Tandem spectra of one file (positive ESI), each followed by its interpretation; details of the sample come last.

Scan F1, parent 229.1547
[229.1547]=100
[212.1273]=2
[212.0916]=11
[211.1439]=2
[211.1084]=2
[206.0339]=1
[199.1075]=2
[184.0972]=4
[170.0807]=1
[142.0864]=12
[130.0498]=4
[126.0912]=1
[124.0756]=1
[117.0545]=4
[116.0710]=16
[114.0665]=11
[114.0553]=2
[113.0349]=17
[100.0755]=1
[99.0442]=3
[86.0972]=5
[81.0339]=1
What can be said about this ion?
Ion formula C11H21N2O3+; adduct and structure open. Likely class: Carboxylic acids and derivatives. Retention 1.0 min.

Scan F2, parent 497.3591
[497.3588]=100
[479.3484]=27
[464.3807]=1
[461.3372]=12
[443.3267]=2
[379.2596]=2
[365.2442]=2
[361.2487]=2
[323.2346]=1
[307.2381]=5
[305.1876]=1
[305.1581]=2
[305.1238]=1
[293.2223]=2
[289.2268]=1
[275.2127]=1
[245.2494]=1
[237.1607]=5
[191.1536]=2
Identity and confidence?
Ion formula probably C27H49N2O6+. Retention 6.0 min.

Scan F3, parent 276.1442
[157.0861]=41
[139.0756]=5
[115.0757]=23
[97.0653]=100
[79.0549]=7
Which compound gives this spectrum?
Likely formula C12H18O6 ([M+NH4]+, ion C12H22NO6+). Retention 6.4 min.

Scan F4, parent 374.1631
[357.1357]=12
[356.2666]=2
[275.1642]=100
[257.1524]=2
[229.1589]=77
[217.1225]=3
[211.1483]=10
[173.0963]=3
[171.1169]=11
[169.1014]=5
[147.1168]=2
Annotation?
Likely formula C17H24O6S ([M+NH4]+, ion C17H28NO6S+). Retention 7.0 min.

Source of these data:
Species: Mus musculus
Mass spectrometer: Q Exactive
Study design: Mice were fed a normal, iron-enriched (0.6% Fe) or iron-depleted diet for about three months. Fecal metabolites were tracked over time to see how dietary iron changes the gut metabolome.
This injection: health: healthy; extract: methanol-water (4:1); method: C18 reverse phase, positive ESI, Q Exactive; treatment: iron-enriched diet (0.6% Fe); material: feces; time: day 33
Title: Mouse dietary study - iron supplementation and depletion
Keywords: Dietary study, iron, metals
